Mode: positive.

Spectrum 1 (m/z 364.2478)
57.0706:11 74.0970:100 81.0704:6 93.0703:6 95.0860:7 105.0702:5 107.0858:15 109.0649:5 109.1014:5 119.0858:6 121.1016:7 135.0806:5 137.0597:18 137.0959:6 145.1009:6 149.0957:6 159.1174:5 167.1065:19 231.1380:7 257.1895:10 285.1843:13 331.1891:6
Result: Ion formula C21H34NO4+; adduct and structure open. (p = 1.00). Eluted at 4.7 min.
Fragment ions: 285.1843 C19H25O2+ (C2H9NO2 lost) | 257.1895 C18H25O+ | 231.1380 C15H19O2+ | 167.1065 C10H15O2+ | 137.0959 C9H13O+ | 137.0597 C8H9O2+ | 135.0806 C9H11O+ | 119.0858 C9H11+ | 109.1014 C8H13+ | 109.0649 C7H9O+ | 107.0858 C8H11+ | 105.0702 C8H9+ | 95.0860 C7H11+ | 93.0703 C7H9+ | 81.0704 C6H9+ | 57.0706 C4H9+

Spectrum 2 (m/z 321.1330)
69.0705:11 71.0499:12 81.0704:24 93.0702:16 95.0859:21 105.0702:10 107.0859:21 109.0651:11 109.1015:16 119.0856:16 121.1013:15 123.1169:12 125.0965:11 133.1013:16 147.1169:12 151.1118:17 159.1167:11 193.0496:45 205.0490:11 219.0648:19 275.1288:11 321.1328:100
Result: Ion C17H21O6+, likely [M+H]+ of C17H20O6; structure open. (p = 0.85). Eluted at 4.7 min.
Fragment ions: 321.1328 precursor | 275.1288 C16H19O4+ (CH2O2 lost) | 219.0648 C12H11O4+ | 205.0490 C11H9O4+ | 193.0496 C10H9O4+ | 151.1118 C10H15O+ | 125.0965 C8H13O+ | 119.0856 C9H11+ | 109.1015 C8H13+ | 109.0651 C7H9O+ | 107.0859 C8H11+ | 105.0702 C8H9+ | 95.0859 C7H11+ | 93.0702 C7H9+ | 81.0704 C6H9+ | 71.0499 C4H7O+ | 69.0705 C5H9+
Possible structures for C17H20O6 [M+H]+ (probability): mycophenolic acid, COc1c(C)c2c(c(O)c1CC=C(C)CCC(=O)O)C(=O)OC2 (0.16) | other (0.84)

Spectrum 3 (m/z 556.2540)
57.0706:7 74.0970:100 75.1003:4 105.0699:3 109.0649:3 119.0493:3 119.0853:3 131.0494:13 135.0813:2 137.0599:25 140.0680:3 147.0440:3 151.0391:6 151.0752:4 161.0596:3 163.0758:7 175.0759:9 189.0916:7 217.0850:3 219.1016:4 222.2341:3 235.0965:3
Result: Unknown. Eluted at 4.7 min.

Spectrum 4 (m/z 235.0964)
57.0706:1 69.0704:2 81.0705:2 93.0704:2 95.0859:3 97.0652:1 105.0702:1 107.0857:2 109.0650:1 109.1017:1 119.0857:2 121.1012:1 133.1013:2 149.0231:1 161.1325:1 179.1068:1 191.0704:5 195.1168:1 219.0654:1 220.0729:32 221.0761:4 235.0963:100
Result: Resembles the [M+H]+ spectrum of 5,6,7-Trimethoxycoumarin (COc1cc2oc(=O)ccc2c(OC)c1OC, m/z 237.0757); the precursor differs by +CH2 -O. Likely C13H14O4, observed as [M+H]+. The link is tentative. Eluted at 4.9 min.
Fragment ions: 235.0963 precursor | 220.0729 C12H12O4+• | 219.0654 C12H11O4+ (CH4 lost) | 191.0704 C11H11O3+ (C2H4O lost) | 119.0857 C9H11+ | 109.0650 C7H9O+ | 107.0857 C8H11+ | 105.0702 C8H9+ | 97.0652 C6H9O+ | 95.0859 C7H11+ | 93.0704 C7H9+ | 81.0705 C6H9+ | 69.0704 C5H9+ | 57.0706 C4H9+

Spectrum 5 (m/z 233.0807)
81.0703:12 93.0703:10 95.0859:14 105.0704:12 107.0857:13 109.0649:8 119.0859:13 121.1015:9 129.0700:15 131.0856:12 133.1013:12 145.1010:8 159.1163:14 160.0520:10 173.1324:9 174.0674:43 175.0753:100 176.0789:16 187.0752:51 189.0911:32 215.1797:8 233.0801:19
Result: Ion formula C13H13O4+; adduct and structure open. (p = 1.00). Eluted at 4.9 min.
Fragment ions: 233.0801 precursor | 189.0911 C12H13O2+ (CO2 lost) | 187.0752 C12H11O2+ (CH2O2 lost) | 175.0753 C11H11O2+ (C2H2O2 lost) | 174.0674 C11H10O2+• | 160.0520 C10H8O2+• | 129.0700 C10H9+ | 119.0859 C9H11+ | 109.0649 C7H9O+ | 105.0704 C8H9+ | 93.0703 C7H9+ | 81.0703 C6H9+

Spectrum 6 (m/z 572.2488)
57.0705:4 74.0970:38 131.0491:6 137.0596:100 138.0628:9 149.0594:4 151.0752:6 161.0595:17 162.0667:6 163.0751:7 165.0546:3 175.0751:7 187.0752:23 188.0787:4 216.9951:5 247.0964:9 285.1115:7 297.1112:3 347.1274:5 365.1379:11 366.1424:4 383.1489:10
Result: Ion formula C30H38NO10+; adduct and structure open. (p = 1.00). Eluted at 5.0 min.
Fragment ions: 383.1489 C22H23O6+ | 365.1379 C22H21O5+ | 347.1274 C22H19O4+ | 285.1115 C17H17O4+ | 247.0964 C14H15O4+ | 187.0752 C12H11O2+ | 175.0751 C11H11O2+ | 163.0751 C10H11O2+ | 161.0595 C10H9O2+ | 151.0752 C9H11O2+ | 137.0596 C8H9O2+ | 131.0491 C9H7O+

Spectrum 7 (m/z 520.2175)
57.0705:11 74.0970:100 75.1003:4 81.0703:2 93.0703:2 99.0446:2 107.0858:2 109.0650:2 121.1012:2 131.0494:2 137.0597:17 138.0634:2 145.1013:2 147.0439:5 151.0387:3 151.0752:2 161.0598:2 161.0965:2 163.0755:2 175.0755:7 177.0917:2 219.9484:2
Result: No annotation. Eluted at 5.1 min.

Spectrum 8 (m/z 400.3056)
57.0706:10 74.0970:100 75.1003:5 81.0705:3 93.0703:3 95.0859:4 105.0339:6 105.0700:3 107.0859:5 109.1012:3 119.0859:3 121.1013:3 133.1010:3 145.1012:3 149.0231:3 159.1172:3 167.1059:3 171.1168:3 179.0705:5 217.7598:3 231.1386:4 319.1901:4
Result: Ion formula C22H42NO5+; adduct and structure open. (p = 1.00). Eluted at 5.1 min.
Fragment ions: 179.0705 C10H11O3+ | 107.0859 C8H11+ | 105.0339 C7H5O+ | 57.0706 C4H9+

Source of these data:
Source given for the study: environmental samples
Instrument: Q Exactive HF
Preparation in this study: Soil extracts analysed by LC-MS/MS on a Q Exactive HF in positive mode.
Run details: material: forest soil; method: positive mode LC-MS/MS, Q Exactive HF; setting: forest
Data set: Tuebingen Forest Soil Meta-Metabolome
Keywords: Soil, Meta-Metabolome
